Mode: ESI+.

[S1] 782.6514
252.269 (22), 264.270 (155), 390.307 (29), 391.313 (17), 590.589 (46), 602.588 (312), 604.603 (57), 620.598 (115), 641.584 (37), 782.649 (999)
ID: HexCer 18:1;O2/22:1, C46H87NO8, [M+H]+; hexosylceramide by its class-specific fragments. Retention 463 s.
Peaks: 252.269 = C17H34N+; 264.270 = C18H34N+; 590.589 = C39H76NO2+; 602.588 = C40H76NO2+; 604.603 = C40H78NO2+; 620.598 = C40H78NO3+; 641.584 = C43H77O3+; 782.649 = precursor

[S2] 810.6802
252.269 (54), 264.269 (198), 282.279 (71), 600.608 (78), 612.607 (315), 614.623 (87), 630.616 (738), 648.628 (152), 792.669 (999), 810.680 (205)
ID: Ion formula C48H92NO8+; adduct and structure open. Class: Sphingolipids. Confidence 1.00. Retention 471 s.
Peaks: 252.269 = C17H34N+; 264.269 = C18H34N+; 282.279 = C18H36NO+; 600.608 = C41H78NO+; 614.623 = C42H80NO+; 630.616 = C42H80NO2+; 648.628 = C42H82NO3+; 792.669 = C48H90NO7+; 810.680 = precursor

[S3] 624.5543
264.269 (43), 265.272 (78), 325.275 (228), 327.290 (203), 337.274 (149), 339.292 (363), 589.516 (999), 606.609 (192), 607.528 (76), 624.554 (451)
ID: DG 35:2, C38H70O5, [M+NH4]+; diacylglycerol by its class-specific fragments. Sum composition; the individual chains are not resolved. Retention 467 s.
Peaks: 264.269 = C18H34N+; 325.275 = C20H37O3+; 327.290 = C20H39O3+; 337.274 = C21H37O3+; 339.292 = C21H39O3+; 589.516 = C38H69O4+; 607.528 = C38H71O5+; 624.554 = precursor

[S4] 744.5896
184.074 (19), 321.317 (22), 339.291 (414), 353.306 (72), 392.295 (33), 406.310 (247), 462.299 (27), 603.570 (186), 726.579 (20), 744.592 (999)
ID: Ion C42H83NO7P+, likely [M+H]+ of C42H82NO7P; structure open. Confidence 0.99. Retention 481 s.
Peaks: 184.074 = C5H15NO4P+; 321.317 = C22H41O+; 339.291 = C21H39O3+; 353.306 = C22H41O3+; 462.299 = C23H45NO6P+; 603.570 = C40H75O3+; 726.579 = C42H81NO6P+; 744.592 = precursor

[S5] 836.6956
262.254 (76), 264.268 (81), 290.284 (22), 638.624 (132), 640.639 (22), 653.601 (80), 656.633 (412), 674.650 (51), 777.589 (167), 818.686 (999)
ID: Ion C50H94NO8+, likely [M+H]+ of C50H93NO8; structure open. Confidence 0.98. Retention 479 s.
Peaks: 262.254 = C18H32N+; 264.268 = C18H34N+; 638.624 = C44H80NO+; 674.650 = C44H84NO3+; 818.686 = C50H92NO7+

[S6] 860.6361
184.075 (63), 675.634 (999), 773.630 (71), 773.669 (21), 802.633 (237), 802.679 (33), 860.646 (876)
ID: PS 41:1, C47H90NO10P, [M+H]+; phosphatidylserine by its class-specific fragments. Retention 464 s.
Peaks: 675.634 = C44H83O4+; 802.633 = C45H89NO8P+; 860.646 = precursor

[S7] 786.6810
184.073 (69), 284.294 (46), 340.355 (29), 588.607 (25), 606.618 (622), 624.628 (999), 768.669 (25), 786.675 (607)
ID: HexCer 40:0;O2, C46H91NO8, [M+H]+ (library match). Retention 483 s.
Peaks: 284.294 = C18H38NO+; 606.618 = C40H80NO2+; 624.628 = C40H82NO3+; 786.675 = precursor

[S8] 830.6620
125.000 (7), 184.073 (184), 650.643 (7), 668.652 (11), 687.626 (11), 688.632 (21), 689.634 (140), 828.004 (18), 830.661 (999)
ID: Level 3: PC 39:1 | C47H92NO8P | [M+H]+. Retention 504 s.
Peaks: 184.073 = C5H15NO4P+; 830.661 = precursor

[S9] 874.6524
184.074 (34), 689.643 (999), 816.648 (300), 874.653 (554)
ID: Ion C48H93NO10P+, likely [M+H]+ of C48H92NO10P; structure open. Class: Glycerophospholipids. Confidence 1.00. Retention 476 s.
Peaks: 689.643 = C45H85O4+; 816.648 = C46H91NO8P+; 874.653 = precursor

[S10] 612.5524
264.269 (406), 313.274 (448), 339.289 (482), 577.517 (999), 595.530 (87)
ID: Ion formula C37H74NO5+; adduct and structure open. Confidence 1.00. Retention 469 s.
Peaks: 264.269 = C18H34N+; 313.274 = C19H37O3+; 339.289 = C21H39O3+; 577.517 = C37H69O4+; 595.530 = C37H71O5+

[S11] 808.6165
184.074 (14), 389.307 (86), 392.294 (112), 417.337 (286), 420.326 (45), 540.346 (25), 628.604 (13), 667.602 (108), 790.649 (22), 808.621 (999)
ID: Ion formula C47H87NO7P+; adduct and structure open. Confidence 0.99. Retention 489 s.
Peaks: 184.074 = C5H15NO4P+; 389.307 = C25H41O3+; 417.337 = C27H45O3+; 540.346 = C29H51NO6P+; 628.604 = C42H78NO2+; 667.602 = C45H79O3+; 808.621 = precursor

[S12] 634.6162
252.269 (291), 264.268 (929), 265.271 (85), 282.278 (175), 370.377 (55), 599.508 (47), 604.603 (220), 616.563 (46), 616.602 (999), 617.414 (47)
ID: Fragments are those of a ceramide. Mass fits Cer 18:1;O2/23:1, C41H79NO3, as [M+H]+. Double-bond positions are not determined. Retention 477 s.
Peaks: 252.269 = C17H34N+; 264.268 = C18H34N+; 282.278 = C18H36NO+; 604.603 = C40H78NO2+; 616.602 = C41H78NO2+

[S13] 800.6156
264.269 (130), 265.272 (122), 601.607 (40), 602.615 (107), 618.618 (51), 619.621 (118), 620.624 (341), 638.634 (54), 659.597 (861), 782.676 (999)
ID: PE 40:2, C45H86NO8P, [M+H]+; phosphatidylethanolamine by its class-specific fragments. Sum composition; the individual chains are not resolved. Retention 483 s.
Peaks: 264.269 = C18H34N+; 618.618 = C41H80NO2+; 659.597 = C43H79O4+

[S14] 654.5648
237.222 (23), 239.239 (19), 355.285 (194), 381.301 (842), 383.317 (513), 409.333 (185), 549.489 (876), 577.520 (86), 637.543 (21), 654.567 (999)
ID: Ion C39H76NO6+, likely [M+NH4]+ of C39H72O6; structure open. Confidence 0.99. Retention 503 s.
Peaks: 355.285 = C21H39O4+; 381.301 = C23H41O4+; 383.317 = C23H43O4+; 409.333 = C25H45O4+; 549.489 = C35H65O4+; 577.520 = C37H69O4+; 654.567 = precursor

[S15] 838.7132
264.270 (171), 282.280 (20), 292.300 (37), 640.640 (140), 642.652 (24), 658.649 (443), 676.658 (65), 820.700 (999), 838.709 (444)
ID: Ion C50H96NO8+, likely [M+H]+ of C50H95NO8; structure open. Class: Sphingolipids. Confidence 0.99. Retention 498 s.
Peaks: 264.270 = C18H34N+; 640.640 = C44H82NO+; 658.649 = C44H84NO2+; 676.658 = C44H86NO3+; 820.700 = C50H94NO7+; 838.709 = precursor

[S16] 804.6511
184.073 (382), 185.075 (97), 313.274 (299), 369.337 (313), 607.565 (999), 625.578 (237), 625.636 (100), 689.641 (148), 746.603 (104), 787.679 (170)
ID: Head-group and chain ions give monogalactosyldiacylglycerol: MGDG 16:0_20:0, C45H86O10, [M+NH4]+. Retention 483 s.
Peaks: 313.274 = C19H37O3+; 369.337 = C23H45O3+; 607.565 = C39H75O4+; 625.578 = C39H77O5+

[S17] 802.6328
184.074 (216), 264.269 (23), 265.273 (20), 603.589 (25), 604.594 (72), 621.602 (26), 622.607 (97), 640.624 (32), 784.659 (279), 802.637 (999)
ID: Level 3: PC 37:1 | C45H88NO8P | [M+H]+. Only the total of carbons and double bonds is known. Retention 463 s.
Peaks: 184.074 = C5H15NO4P+; 264.269 = C18H34N+; 621.602 = C44H77O+; 640.624 = C40H82NO4+; 802.637 = precursor

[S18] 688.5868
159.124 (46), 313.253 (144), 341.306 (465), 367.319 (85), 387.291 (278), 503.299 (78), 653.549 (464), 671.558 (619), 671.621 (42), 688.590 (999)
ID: Level 3: DG 18:0_22:5 | C43H74O5 | [M+NH4]+. Retention 488 s.
Peaks: 313.253 = C22H33O+; 341.306 = C21H41O3+; 367.319 = C23H43O3+; 387.291 = C25H39O3+; 653.549 = C43H73O4+; 671.558 = C43H75O5+; 688.590 = precursor

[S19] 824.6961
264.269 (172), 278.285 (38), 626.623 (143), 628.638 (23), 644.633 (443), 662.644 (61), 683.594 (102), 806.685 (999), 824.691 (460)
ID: Lipid HexCer 43:2;O2 (C49H93NO8, [M+H]+); chains and positions are not fixed. Confidence 0.99. Retention 486 s.
Peaks: 264.269 = C18H34N+; 626.623 = C43H80NO+; 644.633 = C43H82NO2+; 662.644 = C43H84NO3+; 806.685 = C49H92NO7+; 824.691 = precursor

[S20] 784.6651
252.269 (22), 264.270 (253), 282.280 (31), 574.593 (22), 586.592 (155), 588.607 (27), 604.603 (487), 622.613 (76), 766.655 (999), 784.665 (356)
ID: Ion formula C46H90NO8+; adduct and structure open. Confidence 1.00. Retention 465 s.
Peaks: 264.270 = C18H34N+; 586.592 = C40H76NO+; 604.603 = C40H78NO2+; 622.613 = C40H80NO3+; 766.655 = C46H88NO7+; 784.665 = precursor

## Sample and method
Organism or sample type: Mus musculus
Health: control
Genotype: db/m
Enos background: +/+
Material: sciatic nerve
Project: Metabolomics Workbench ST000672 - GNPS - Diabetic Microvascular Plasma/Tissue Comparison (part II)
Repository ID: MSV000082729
